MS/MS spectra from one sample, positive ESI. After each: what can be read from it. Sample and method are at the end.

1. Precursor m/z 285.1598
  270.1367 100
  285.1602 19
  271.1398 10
Likely formula C17H20N2O2 ([M+H]+, ion C17H21N2O2+). Elutes at 14.4 min.
Peak formulas, by exact mass: 285.1602 C17H21N2O2+ precursor; 270.1367 C16H18N2O2+•

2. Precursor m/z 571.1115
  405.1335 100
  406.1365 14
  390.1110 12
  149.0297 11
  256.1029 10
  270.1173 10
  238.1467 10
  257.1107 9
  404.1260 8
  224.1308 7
Not annotated. Elutes at 14.3 min.

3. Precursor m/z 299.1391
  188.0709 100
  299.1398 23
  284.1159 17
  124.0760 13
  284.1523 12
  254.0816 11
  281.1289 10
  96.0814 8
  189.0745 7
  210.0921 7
Likely formula C17H18N2O3 ([M+H]+, ion C17H19N2O3+). Elutes at 14.5 min.
Peak formulas, by exact mass: 299.1398 C17H19N2O3+ precursor; 281.1289 C17H17N2O2+ loss of H2O; 254.0816 C15H12NO3+ loss of C2H7N; 210.0921 C14H12NO+ loss of C3H7NO2; 188.0709 C11H10NO2+; 124.0760 C7H10NO+; 96.0814 C6H10N+

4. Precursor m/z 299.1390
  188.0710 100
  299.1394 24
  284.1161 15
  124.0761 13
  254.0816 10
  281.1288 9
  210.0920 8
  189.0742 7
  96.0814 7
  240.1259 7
Likely formula C17H18N2O3 ([M+H]+, ion C17H19N2O3+). Elutes at 14.4 min.
Peak formulas, by exact mass: 299.1394 C17H19N2O3+ precursor; 284.1161 C16H16N2O3+•; 254.0816 C15H12NO3+ loss of C2H7N; 210.0920 C14H12NO+ loss of C3H7NO2; 188.0710 C11H10NO2+; 124.0761 C7H10NO+; 96.0814 C6H10N+

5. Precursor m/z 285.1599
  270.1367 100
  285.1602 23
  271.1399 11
Likely formula C17H20N2O2 ([M+H]+, ion C17H21N2O2+). Elutes at 14.3 min.
Peak formulas, by exact mass: 285.1602 C17H21N2O2+ precursor; 270.1367 C16H18N2O2+•

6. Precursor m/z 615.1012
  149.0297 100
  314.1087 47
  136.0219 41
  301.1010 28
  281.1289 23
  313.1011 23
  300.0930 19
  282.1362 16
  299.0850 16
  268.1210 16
Unassigned. Elutes at 14.5 min.

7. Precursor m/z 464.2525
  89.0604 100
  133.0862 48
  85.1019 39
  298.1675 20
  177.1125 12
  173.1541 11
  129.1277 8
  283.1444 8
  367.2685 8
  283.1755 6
The ion is C18H42NO10S+. Elutes at 14.5 min.
Peak formulas, by exact mass: 298.1675 C15H24NO5+; 177.1125 C8H17O4+; 173.1541 C10H21O2+; 133.0862 C6H13O3+; 129.1277 C8H17O+; 89.0604 C4H9O2+; 85.1019 C6H13+

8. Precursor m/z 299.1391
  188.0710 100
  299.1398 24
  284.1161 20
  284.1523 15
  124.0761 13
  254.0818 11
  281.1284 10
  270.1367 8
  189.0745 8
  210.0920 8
Likely formula C17H18N2O3 ([M+H]+, ion C17H19N2O3+). Elutes at 14.5 min.
Peak formulas, by exact mass: 299.1398 C17H19N2O3+ precursor; 284.1161 C16H16N2O3+•; 254.0818 C15H12NO3+ loss of C2H7N; 210.0920 C14H12NO+ loss of C3H7NO2; 188.0710 C11H10NO2+; 124.0761 C7H10NO+

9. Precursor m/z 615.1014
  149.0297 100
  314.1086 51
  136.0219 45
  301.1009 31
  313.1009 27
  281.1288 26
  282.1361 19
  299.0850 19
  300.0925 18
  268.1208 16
Ion C25H18F3N8O6S+; neutral C25H17F3N8O6S, RDBE 20; structure open. Elutes at 14.4 min.
Peak formulas, by exact mass: 282.1361 C15H16N5O+

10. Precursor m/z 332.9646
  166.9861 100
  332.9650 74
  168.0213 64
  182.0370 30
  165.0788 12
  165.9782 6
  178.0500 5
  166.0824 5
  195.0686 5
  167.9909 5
No confident match or formula. Elutes at 14.6 min.

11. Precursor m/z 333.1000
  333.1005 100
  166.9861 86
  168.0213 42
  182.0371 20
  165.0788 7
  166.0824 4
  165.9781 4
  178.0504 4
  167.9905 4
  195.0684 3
No annotation. Elutes at 14.6 min.

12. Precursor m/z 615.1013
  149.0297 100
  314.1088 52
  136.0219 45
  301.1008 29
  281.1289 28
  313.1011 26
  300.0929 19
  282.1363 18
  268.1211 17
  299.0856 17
Formula only (level 4): C25H17F3N8O6S, [M+H]+. Elutes at 14.5 min.
Peak formulas, by exact mass: 282.1363 C15H16N5O+

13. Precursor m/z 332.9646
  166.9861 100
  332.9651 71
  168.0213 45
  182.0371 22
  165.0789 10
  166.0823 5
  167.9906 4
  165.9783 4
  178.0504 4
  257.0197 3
No confident match or formula. Elutes at 14.6 min.

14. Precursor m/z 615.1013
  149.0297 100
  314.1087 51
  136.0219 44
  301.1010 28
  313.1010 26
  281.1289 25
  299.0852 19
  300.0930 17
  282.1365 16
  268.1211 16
Unknown. Elutes at 14.3 min.

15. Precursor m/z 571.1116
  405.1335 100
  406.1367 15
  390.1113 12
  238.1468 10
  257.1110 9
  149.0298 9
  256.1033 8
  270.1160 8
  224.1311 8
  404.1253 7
No annotation. Elutes at 14.3 min.

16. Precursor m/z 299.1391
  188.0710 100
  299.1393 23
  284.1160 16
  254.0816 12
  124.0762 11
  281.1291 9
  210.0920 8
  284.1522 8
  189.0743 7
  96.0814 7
Likely formula C17H18N2O3 ([M+H]+, ion C17H19N2O3+). Elutes at 14.4 min.
Peak formulas, by exact mass: 299.1393 C17H19N2O3+ precursor; 284.1160 C16H16N2O3+•; 281.1291 C17H17N2O2+ loss of H2O; 254.0816 C15H12NO3+ loss of C2H7N; 210.0920 C14H12NO+ loss of C3H7NO2; 188.0710 C11H10NO2+; 124.0762 C7H10NO+; 96.0814 C6H10N+

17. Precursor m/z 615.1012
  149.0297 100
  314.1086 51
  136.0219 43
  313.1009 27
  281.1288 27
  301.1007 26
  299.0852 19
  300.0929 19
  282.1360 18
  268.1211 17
Not annotated. Elutes at 14.6 min.

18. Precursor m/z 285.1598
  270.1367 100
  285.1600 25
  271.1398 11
Likely formula C17H20N2O2 ([M+H]+, ion C17H21N2O2+). Elutes at 14.3 min.
Peak formulas, by exact mass: 285.1600 C17H21N2O2+ precursor; 270.1367 C16H18N2O2+•

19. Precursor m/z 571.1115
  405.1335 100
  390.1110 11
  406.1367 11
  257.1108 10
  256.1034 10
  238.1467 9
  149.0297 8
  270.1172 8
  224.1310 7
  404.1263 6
No annotation. Elutes at 14.3 min.

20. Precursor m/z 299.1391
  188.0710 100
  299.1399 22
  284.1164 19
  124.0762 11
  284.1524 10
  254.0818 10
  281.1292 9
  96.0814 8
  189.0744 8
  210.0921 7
Likely formula C17H18N2O3 ([M+H]+, ion C17H19N2O3+). Elutes at 14.5 min.
Peak formulas, by exact mass: 299.1399 C17H19N2O3+ precursor; 284.1164 C16H16N2O3+•; 281.1292 C17H17N2O2+ loss of H2O; 254.0818 C15H12NO3+ loss of C2H7N; 210.0921 C14H12NO+ loss of C3H7NO2; 188.0710 C11H10NO2+; 124.0762 C7H10NO+; 96.0814 C6H10N+

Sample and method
Source given for the study: environmental samples
Study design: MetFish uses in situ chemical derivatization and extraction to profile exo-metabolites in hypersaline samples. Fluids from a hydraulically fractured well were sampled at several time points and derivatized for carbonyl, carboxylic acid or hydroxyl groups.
Sample: method: hydroxyl derivatization
Data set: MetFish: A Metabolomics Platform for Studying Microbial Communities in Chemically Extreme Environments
